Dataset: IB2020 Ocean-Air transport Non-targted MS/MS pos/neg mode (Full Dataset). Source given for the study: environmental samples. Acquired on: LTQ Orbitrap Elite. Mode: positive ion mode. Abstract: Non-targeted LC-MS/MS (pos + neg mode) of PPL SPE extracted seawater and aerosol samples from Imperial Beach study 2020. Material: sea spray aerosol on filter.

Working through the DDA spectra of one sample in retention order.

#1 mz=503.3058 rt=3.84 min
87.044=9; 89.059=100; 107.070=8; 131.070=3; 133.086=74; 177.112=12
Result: [M+H]+ of undecaethylene glycol (C22H46O12); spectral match. OCCOCCOCCOCCOCCOCCOCCOCCOCCOCCOCCO. Class: Organic oxygen compounds > Organooxygen compounds.
Peak formulas, by exact mass: 177.112 = C8H17O4+; 133.086 = C6H13O3+; 131.070 = C6H11O3+; 107.070 = C4H11O3+; 89.059 = C4H9O2+; 87.044 = C4H7O2+

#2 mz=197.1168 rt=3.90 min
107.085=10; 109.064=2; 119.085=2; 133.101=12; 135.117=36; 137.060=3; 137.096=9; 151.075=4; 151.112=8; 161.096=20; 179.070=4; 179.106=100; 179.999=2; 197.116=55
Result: Neutral formula C11H16O3 ([M+H]+); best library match Loliolide, SMILES CC1(C)CC(O)CC2(C)OC(=O)C=C12. (Organoheterocyclic compounds > Benzofurans).
Peak formulas, by exact mass: 197.116 = precursor; 179.106 = C11H15O2+ (loss of H2O); 161.096 = C11H13O+ (loss of 2 H2O); 151.112 = C10H15O+ (loss of CH2O2); 151.075 = C9H11O2+ (loss of C2H6O); 137.096 = C9H13O+ (loss of C2H4O2); 137.060 = C8H9O2+ (loss of C3H8O); 135.117 = C10H15+ (loss of CH2O3); 133.101 = C10H13+ (loss of CH2O2 + H2O); 119.085 = C9H11+ (loss of C2H6O3); 109.064 = C7H9O+ (loss of C4H8O2); 107.085 = C8H11+ (loss of C3H6O3)

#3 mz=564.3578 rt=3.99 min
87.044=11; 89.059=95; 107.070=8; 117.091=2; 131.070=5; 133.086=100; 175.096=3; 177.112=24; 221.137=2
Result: Level 3: C24H50O13 | [M+NH4]+ | dodecaethylene glycol or isomer | C(COCCOCCOCCOCCOCCOCCOCCO)OCCOCCOCCOCCO. (Organooxygen compounds).
Peak formulas, by exact mass: 221.137 = C10H21O5+; 177.112 = C8H17O4+; 175.096 = C8H15O4+; 133.086 = C6H13O3+; 131.070 = C6H11O3+; 117.091 = C6H13O2+; 89.059 = C4H9O2+; 87.044 = C4H7O2+

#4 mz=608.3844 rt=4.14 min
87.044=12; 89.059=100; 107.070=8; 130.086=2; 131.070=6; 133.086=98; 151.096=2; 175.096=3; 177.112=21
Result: [M+NH4]+ of C26H54O14. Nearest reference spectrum HO-PEG13-OH, OCCOCCOCCOCCOCCOCCOCCOCCOCCOCCOCCOCCOCCO; the fit is partial, so an isomer is as likely.
Peak formulas, by exact mass: 177.112 = C8H17O4+; 133.086 = C6H13O3+; 89.059 = C4H9O2+; 87.044 = C4H7O2+

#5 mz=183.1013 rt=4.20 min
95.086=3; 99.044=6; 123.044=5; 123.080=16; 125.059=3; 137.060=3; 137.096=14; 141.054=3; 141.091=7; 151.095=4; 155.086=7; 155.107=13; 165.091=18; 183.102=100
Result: The ion is C10H15O3+. (p = 1.00).
Peak formulas, by exact mass: 183.102 = precursor; 165.091 = C10H13O2+ (loss of H2O); 155.107 = C9H15O2+ (loss of CO); 141.091 = C8H13O2+ (loss of C2H2O); 141.054 = C7H9O3+ (loss of C3H6); 137.096 = C9H13O+ (loss of CH2O2); 137.060 = C8H9O2+ (loss of C2H6O); 125.059 = C7H9O2+ (loss of C3H6O); 123.080 = C8H11O+ (loss of C2H4O2); 123.044 = C7H7O2+ (loss of C3H8O); 99.044 = C5H7O2+ (loss of C5H8O); 95.086 = C7H11+ (loss of C3H4O3)

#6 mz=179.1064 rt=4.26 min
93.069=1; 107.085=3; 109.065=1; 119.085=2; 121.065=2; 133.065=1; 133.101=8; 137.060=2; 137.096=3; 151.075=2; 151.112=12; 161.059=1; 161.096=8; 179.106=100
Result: The ion is C11H15O2+. (p = 1.00).
Peak formulas, by exact mass: 179.106 = precursor; 161.096 = C11H13O+ (loss of H2O); 151.112 = C10H15O+ (loss of CO); 151.075 = C9H11O2+ (loss of C2H4); 137.096 = C9H13O+ (loss of C2H2O); 137.060 = C8H9O2+ (loss of C3H6); 133.101 = C10H13+ (loss of CH2O2); 133.065 = C9H9O+ (loss of C2H6O); 121.065 = C8H9O+ (loss of C3H6O); 119.085 = C9H11+ (loss of C2H4O2); 109.065 = C7H9O+ (loss of C4H6O); 107.085 = C8H11+ (loss of C3H4O2); 93.069 = C7H9+ (loss of C4H6O2)

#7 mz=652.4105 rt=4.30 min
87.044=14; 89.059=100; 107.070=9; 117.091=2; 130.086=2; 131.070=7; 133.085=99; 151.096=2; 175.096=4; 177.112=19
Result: Tentative: HO-PEG14-OH (C28H58O15, [M+NH4]+), OCCOCCOCCOCCOCCOCCOCCOCCOCCOCCOCCOCCOCCOCCO, or a close isomer.
Peak formulas, by exact mass: 177.112 = C8H17O4+; 175.096 = C8H15O4+; 133.085 = C6H13O3+; 131.070 = C6H11O3+; 117.091 = C6H13O2+; 89.059 = C4H9O2+; 87.044 = C4H7O2+

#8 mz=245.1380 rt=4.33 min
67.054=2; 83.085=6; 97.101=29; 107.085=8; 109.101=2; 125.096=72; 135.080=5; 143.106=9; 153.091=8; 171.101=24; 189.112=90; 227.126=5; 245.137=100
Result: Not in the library, but it fragments like Diethyl 2-methyl-3-oxosuccinate (CCOC(=O)C(=O)C(C)C(=O)OCC) offset by +42.0470 = +C3H6. That gives C12H20O5 ([M+H]+). The formula is firmer than the structure.
Peak formulas, by exact mass: 245.137 = precursor; 189.112 = C9H17O4+ (loss of C3H4O); 171.101 = C9H15O3+ (loss of C3H6O2); 153.091 = C9H13O2+ (loss of C3H8O3); 135.080 = C9H11O+; 125.096 = C8H13O+; 109.101 = C8H13+; 107.085 = C8H11+; 97.101 = C7H13+; 83.085 = C6H11+; 67.054 = C5H7+

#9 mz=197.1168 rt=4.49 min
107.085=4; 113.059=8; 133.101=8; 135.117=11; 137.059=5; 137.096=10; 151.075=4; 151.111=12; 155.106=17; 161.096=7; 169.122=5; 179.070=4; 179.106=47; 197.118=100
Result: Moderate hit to Loliolide, CC1(C)CC(O)CC2(C)OC(=O)C=C12; C11H16O3 as [M+H]+. The formula is firmer than the structure. (Benzofurans).
Peak formulas, by exact mass: 197.118 = precursor; 179.106 = C11H15O2+ (loss of H2O); 169.122 = C10H17O2+ (loss of CO); 161.096 = C11H13O+ (loss of 2 H2O); 151.111 = C10H15O+ (loss of CH2O2); 151.075 = C9H11O2+ (loss of C2H6O); 137.096 = C9H13O+ (loss of C2H4O2); 137.059 = C8H9O2+ (loss of C3H8O); 135.117 = C10H15+ (loss of CH2O3); 133.101 = C10H13+ (loss of CH2O2 + H2O); 113.059 = C6H9O2+ (loss of C5H8O); 107.085 = C8H11+ (loss of C3H6O3)

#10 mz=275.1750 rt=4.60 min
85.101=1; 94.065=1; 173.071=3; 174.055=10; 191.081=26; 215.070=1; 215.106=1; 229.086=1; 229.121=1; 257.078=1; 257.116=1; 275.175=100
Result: Likely formula C16H22N2O2 ([M+H]+, ion C16H23N2O2+). Likely class: Pyrrolidines. (p = 0.86).
Peak formulas, by exact mass: 275.175 = precursor; 191.081 = C10H11N2O2+ (loss of C6H12); 174.055 = C10H8NO2+; 173.071 = C10H9N2O+; 94.065 = C6H8N+

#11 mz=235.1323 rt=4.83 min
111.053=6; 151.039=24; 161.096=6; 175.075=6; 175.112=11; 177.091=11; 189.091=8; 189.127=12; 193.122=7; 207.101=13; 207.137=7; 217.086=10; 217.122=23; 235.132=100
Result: The ion is C14H19O3+. (p = 1.00).
Peak formulas, by exact mass: 235.132 = precursor; 217.122 = C14H17O2+ (loss of H2O); 207.137 = C13H19O2+ (loss of CO); 207.101 = C12H15O3+ (loss of C2H4); 193.122 = C12H17O2+ (loss of C2H2O); 189.127 = C13H17O+ (loss of CH2O2); 189.091 = C12H13O2+ (loss of C2H6O); 177.091 = C11H13O2+ (loss of C3H6O); 175.112 = C12H15O+ (loss of C2H4O2); 175.075 = C11H11O2+ (loss of C3H8O); 161.096 = C11H13O+ (loss of C3H6O2); 151.039 = C8H7O3+ (loss of C6H12)

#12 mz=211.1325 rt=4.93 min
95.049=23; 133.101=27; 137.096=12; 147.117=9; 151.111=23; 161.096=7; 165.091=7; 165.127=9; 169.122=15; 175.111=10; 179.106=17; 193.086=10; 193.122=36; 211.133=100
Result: The ion is C12H19O3+. (p = 1.00).
Peak formulas, by exact mass: 211.133 = precursor; 193.122 = C12H17O2+ (loss of H2O); 179.106 = C11H15O2+ (loss of CH4O); 175.111 = C12H15O+ (loss of 2 H2O); 169.122 = C10H17O2+ (loss of C2H2O); 165.127 = C11H17O+ (loss of CH2O2); 165.091 = C10H13O2+ (loss of C2H6O); 161.096 = C11H13O+ (loss of CH6O2); 151.111 = C10H15O+ (loss of C2H4O2); 147.117 = C11H15+ (loss of CH2O2 + H2O); 137.096 = C9H13O+ (loss of C3H6O2); 133.101 = C10H13+ (loss of C2H6O3); 95.049 = C6H7O+

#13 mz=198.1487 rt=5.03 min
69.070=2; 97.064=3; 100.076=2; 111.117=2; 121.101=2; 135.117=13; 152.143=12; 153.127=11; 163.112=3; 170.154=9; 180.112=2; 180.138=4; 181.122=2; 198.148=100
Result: The ion is C11H20NO2+. (p = 1.00).
Peak formulas, by exact mass: 198.148 = precursor; 181.122 = C11H17O2+ (loss of NH3); 180.138 = C11H18NO+ (loss of H2O); 170.154 = C10H20NO+ (loss of CO); 163.112 = C11H15O+ (loss of H2O + NH3); 153.127 = C10H17O+ (loss of CH3NO); 152.143 = C10H18N+ (loss of CH2O2); 135.117 = C10H15+ (loss of CH5NO2); 121.101 = C9H13+ (loss of C2H7NO2); 111.117 = C8H15+ (loss of C3H5NO2); 100.076 = C5H10NO+ (loss of C6H10O); 97.064 = C6H9O+; 69.070 = C5H9+

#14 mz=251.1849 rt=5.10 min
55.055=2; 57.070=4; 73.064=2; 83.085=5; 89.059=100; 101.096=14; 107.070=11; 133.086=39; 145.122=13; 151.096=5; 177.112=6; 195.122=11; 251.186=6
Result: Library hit: Tetraethyleneglycol monobutyl ether; C12H26O5; [M+H]+; CCCCOCCOCCOCCOCCO.
Peak formulas, by exact mass: 251.186 = precursor; 195.122 = C8H19O5+ (loss of C4H8); 177.112 = C8H17O4+ (loss of C4H10O); 151.096 = C6H15O4+; 145.122 = C8H17O2+; 133.086 = C6H13O3+; 107.070 = C4H11O3+; 101.096 = C6H13O+; 89.059 = C4H9O2+; 83.085 = C6H11+; 73.064 = C4H9O+; 57.070 = C4H9+; 55.055 = C4H7+

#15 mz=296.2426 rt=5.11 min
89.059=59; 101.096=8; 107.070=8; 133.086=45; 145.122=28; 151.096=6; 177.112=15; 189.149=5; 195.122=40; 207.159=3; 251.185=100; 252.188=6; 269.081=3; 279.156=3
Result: Likely formula C14H30O5 ([M+NH4]+, ion C14H34NO5+). (p = 0.97).
Possible structures for C14H30O5 [M+NH4]+ (probability): 1-[2-[2-[2-(2-ethoxyethoxy)ethoxy]ethoxy]ethoxy]butane, CCCCOCCOCCOCCOCCOCC (36%); other (64%)
Peak formulas, by exact mass: 251.185 = C12H27O5+ (loss of C2H7N); 195.122 = C8H19O5+; 151.096 = C6H15O4+; 145.122 = C8H17O2+; 133.086 = C6H13O3+; 107.070 = C4H11O3+; 101.096 = C6H13O+; 89.059 = C4H9O2+

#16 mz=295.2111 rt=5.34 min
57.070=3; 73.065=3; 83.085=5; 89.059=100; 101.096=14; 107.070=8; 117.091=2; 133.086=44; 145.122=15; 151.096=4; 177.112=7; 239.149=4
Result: The ion is C14H31O6+. Likely class: Organooxygen compounds. (p = 1.00).
Peak formulas, by exact mass: 239.149 = C10H23O6+ (loss of C4H8); 177.112 = C8H17O4+; 151.096 = C6H15O4+; 145.122 = C8H17O2+; 133.086 = C6H13O3+; 107.070 = C4H11O3+; 101.096 = C6H13O+; 89.059 = C4H9O2+; 83.085 = C6H11+

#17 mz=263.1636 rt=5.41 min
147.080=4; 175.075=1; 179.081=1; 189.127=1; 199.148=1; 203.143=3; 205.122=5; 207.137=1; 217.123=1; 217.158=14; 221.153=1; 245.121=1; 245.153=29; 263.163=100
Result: The ion is C16H23O3+. (p = 1.00).
Peak formulas, by exact mass: 263.163 = precursor; 245.153 = C16H21O2+ (loss of H2O); 217.158 = C15H21O+ (loss of CH2O2); 205.122 = C13H17O2+ (loss of C3H6O); 203.143 = C14H19O+ (loss of C2H4O2); 147.080 = C10H11O+

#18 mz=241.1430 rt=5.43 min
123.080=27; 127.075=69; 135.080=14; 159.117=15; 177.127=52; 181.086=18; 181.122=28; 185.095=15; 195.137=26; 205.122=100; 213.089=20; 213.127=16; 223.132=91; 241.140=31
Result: Likely formula C13H20O4 ([M+H]+, ion C13H21O4+). (p = 0.80).
Peak formulas, by exact mass: 223.132 = C13H19O3+ (loss of H2O); 205.122 = C13H17O2+ (loss of 2 H2O); 195.137 = C12H19O2+ (loss of CH2O2); 181.122 = C11H17O2+ (loss of C2H4O2); 181.086 = C10H13O3+ (loss of C3H8O); 177.127 = C12H17O+ (loss of CH2O2 + H2O); 159.117 = C12H15+ (loss of CH6O4); 135.080 = C9H11O+; 127.075 = C7H11O2+; 123.080 = C8H11O+

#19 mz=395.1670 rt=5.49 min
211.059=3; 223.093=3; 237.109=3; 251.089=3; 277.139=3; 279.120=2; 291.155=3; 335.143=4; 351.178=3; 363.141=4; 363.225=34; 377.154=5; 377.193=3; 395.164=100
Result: Unassigned.

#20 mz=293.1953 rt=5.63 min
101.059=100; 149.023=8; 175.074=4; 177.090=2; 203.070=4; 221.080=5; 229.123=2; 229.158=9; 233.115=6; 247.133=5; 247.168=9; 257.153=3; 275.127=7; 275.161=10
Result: The ion is C14H29O6+. (p = 0.98).
Peak formulas, by exact mass: 101.059 = C5H9O2+

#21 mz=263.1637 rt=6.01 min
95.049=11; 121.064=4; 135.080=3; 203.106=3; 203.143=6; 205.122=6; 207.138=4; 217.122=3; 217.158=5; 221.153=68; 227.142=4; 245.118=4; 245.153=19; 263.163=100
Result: The ion is C16H23O3+. (p = 1.00).
Peak formulas, by exact mass: 263.163 = precursor; 245.153 = C16H21O2+ (loss of H2O); 227.142 = C16H19O+ (loss of 2 H2O); 221.153 = C14H21O2+ (loss of C2H2O); 217.158 = C15H21O+ (loss of CH2O2); 217.122 = C14H17O2+ (loss of C2H6O); 207.138 = C13H19O2+ (loss of C3H4O); 205.122 = C13H17O2+ (loss of C3H6O); 203.143 = C14H19O+ (loss of C2H4O2); 203.106 = C13H15O2+ (loss of C3H8O); 135.080 = C9H11O+; 121.064 = C8H9O+; 95.049 = C6H7O+

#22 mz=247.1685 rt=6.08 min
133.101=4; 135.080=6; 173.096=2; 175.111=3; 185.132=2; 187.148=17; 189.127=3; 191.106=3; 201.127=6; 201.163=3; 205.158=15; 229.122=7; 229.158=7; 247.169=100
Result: The ion is C16H23O2+. (p = 1.00).
Peak formulas, by exact mass: 247.169 = precursor; 229.158 = C16H21O+ (loss of H2O); 205.158 = C14H21O+ (loss of C2H2O); 201.163 = C15H21+ (loss of CH2O2); 201.127 = C14H17O+ (loss of C2H6O); 191.106 = C12H15O2+ (loss of C4H8); 189.127 = C13H17O+ (loss of C3H6O); 187.148 = C14H19+ (loss of C2H4O2); 185.132 = C14H17+ (loss of C2H6O2); 175.111 = C12H15O+ (loss of C4H8O); 173.096 = C12H13O+ (loss of C4H10O); 135.080 = C9H11O+; 133.101 = C10H13+

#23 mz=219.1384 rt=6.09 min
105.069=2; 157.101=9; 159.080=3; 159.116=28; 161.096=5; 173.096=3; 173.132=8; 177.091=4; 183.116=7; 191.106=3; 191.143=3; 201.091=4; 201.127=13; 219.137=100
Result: The ion is C14H19O2+. (p = 1.00).
Peak formulas, by exact mass: 219.137 = precursor; 201.127 = C14H17O+ (loss of H2O); 191.143 = C13H19O+ (loss of CO); 191.106 = C12H15O2+ (loss of C2H4); 183.116 = C14H15+ (loss of 2 H2O); 177.091 = C11H13O2+ (loss of C3H6); 173.132 = C13H17+ (loss of CH2O2); 173.096 = C12H13O+ (loss of C2H6O); 161.096 = C11H13O+ (loss of C3H6O); 159.116 = C12H15+ (loss of C2H4O2); 159.080 = C11H11O+ (loss of C3H8O); 157.101 = C12H13+ (loss of C2H6O2); 105.069 = C8H9+

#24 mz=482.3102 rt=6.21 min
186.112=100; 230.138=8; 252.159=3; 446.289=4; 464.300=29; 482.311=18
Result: The ion is C26H44NO7+. (p = 0.99).
Peak formulas, by exact mass: 482.311 = precursor; 464.300 = C26H42NO6+ (loss of H2O); 230.138 = C11H20NO4+; 186.112 = C9H16NO3+

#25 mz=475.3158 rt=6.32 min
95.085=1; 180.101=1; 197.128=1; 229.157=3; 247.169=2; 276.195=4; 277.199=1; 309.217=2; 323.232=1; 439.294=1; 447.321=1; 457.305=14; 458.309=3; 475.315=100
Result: The ion is C27H43N2O5+. (p = 0.99).
Peak formulas, by exact mass: 475.315 = precursor; 457.305 = C27H41N2O4+ (loss of H2O); 447.321 = C26H43N2O4+ (loss of CO); 439.294 = C27H39N2O3+ (loss of 2 H2O); 323.232 = C18H31N2O3+; 309.217 = C17H29N2O3+; 276.195 = C17H26NO2+; 247.169 = C16H23O2+; 229.157 = C16H21O+; 197.128 = C10H17N2O2+; 180.101 = C10H14NO2+; 95.085 = C7H11+

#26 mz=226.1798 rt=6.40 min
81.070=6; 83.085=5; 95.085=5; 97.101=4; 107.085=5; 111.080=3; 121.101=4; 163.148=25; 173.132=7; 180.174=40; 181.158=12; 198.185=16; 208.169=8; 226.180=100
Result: The ion is C13H24NO2+. (p = 1.00).
Peak formulas, by exact mass: 226.180 = precursor; 208.169 = C13H22NO+ (loss of H2O); 198.185 = C12H24NO+ (loss of CO); 181.158 = C12H21O+ (loss of CH3NO); 180.174 = C12H22N+ (loss of CH2O2); 173.132 = C13H17+ (loss of 2 H2O + NH3); 163.148 = C12H19+ (loss of CH5NO2); 121.101 = C9H13+; 111.080 = C7H11O+; 107.085 = C8H11+; 97.101 = C7H13+; 95.085 = C7H11+; 83.085 = C6H11+; 81.070 = C6H9+

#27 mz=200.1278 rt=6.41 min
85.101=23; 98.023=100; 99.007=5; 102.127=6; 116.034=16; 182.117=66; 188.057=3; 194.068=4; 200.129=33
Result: Likely formula C10H17NO3 ([M+H]+, ion C10H18NO3+). Likely class: Fatty Acyls. (p = 0.98).
Possible structures for C10H17NO3 [M+H]+ (probability): 4-(hexylamino)-4-oxobut-2-enoic acid, CCCCCCNC(=O)C=CC(=O)O (13%); 4-(2-ethylbutylamino)-4-oxobut-2-enoic acid, CCC(CC)CNC(=O)C=CC(=O)O (3%); other (84%)
Peak formulas, by exact mass: 200.129 = precursor; 182.117 = C10H16NO2+ (loss of H2O); 116.034 = C4H6NO3+ (loss of C6H12); 102.127 = C6H16N+ (loss of C4H2O3); 99.007 = C4H3O3+; 98.023 = C4H4NO2+; 85.101 = C6H13+

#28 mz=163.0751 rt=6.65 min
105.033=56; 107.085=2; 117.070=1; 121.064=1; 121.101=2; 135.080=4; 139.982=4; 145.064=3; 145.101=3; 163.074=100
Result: The ion is C10H11O2+. (p = 1.00).
Peak formulas, by exact mass: 163.074 = precursor; 145.064 = C10H9O+ (loss of H2O); 135.080 = C9H11O+ (loss of CO); 107.085 = C8H11+ (loss of C2O2); 105.033 = C7H5O+ (loss of C3H6O)

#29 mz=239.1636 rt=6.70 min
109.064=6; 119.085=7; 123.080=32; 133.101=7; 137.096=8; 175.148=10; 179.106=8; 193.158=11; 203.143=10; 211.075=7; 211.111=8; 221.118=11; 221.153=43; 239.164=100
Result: The ion is C14H23O3+. (p = 1.00).
Peak formulas, by exact mass: 239.164 = precursor; 221.153 = C14H21O2+ (loss of H2O); 203.143 = C14H19O+ (loss of 2 H2O); 193.158 = C13H21O+ (loss of CH2O2); 179.106 = C11H15O2+ (loss of C3H8O); 175.148 = C13H19+ (loss of CH2O2 + H2O); 137.096 = C9H13O+; 133.101 = C10H13+; 123.080 = C8H11O+; 119.085 = C9H11+; 109.064 = C7H9O+

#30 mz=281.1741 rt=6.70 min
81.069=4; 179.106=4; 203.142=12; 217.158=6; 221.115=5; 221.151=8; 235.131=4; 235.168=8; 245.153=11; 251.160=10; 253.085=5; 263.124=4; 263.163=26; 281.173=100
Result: The ion is C16H25O4+. (p = 0.99).
Peak formulas, by exact mass: 281.173 = precursor; 263.163 = C16H23O3+ (loss of H2O); 245.153 = C16H21O2+ (loss of 2 H2O); 235.168 = C15H23O2+ (loss of CH2O2); 217.158 = C15H21O+ (loss of CH2O2 + H2O); 203.142 = C14H19O+ (loss of C2H6O3); 179.106 = C11H15O2+; 81.069 = C6H9+

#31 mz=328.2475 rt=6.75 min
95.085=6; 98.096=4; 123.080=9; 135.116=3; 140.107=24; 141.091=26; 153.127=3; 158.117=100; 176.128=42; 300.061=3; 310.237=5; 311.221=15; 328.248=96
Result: C18H33NO4, [M+H]+: C1(CC(C)C)NC(=O)CCCCCCCC(C)OC(=O)CC1O or an isomer (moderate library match).
Peak formulas, by exact mass: 328.248 = precursor; 310.237 = C18H32NO3+ (loss of H2O); 176.128 = C8H18NO3+; 158.117 = C8H16NO2+; 140.107 = C8H14NO+; 135.116 = C10H15+; 123.080 = C8H11O+

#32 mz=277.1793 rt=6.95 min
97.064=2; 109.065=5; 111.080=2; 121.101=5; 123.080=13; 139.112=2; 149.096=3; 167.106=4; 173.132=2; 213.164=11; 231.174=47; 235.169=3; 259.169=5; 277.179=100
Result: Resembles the [M+H]+ spectrum of Steviol (C=C1CC23CCC4C(C)(C(=O)O)CCCC4(C)C2CCC1(O)C3, m/z 319.2268); the precursor differs by -C3H6. Ion C17H25O3+, neutral C17H24O3. The scaffold is a hypothesis.
Peak formulas, by exact mass: 277.179 = precursor; 259.169 = C17H23O2+ (loss of H2O); 231.174 = C16H23O+ (loss of CH2O2); 213.164 = C16H21+ (loss of CH2O2 + H2O); 173.132 = C13H17+; 149.096 = C10H13O+; 139.112 = C9H15O+; 123.080 = C8H11O+; 121.101 = C9H13+; 111.080 = C7H11O+; 97.064 = C6H9O+

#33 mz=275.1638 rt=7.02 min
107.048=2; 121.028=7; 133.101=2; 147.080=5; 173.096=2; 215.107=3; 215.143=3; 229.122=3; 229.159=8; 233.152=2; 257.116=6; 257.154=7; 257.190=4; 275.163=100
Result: The ion is C17H23O3+. (p = 1.00).
Peak formulas, by exact mass: 275.163 = precursor; 257.154 = C17H21O2+ (loss of H2O); 229.159 = C16H21O+ (loss of CH2O2); 229.122 = C15H17O2+ (loss of C2H6O); 215.143 = C15H19O+ (loss of C2H4O2); 215.107 = C14H15O2+ (loss of C3H8O); 173.096 = C12H13O+; 147.080 = C10H11O+; 133.101 = C10H13+; 121.028 = C7H5O2+; 107.048 = C7H7O+
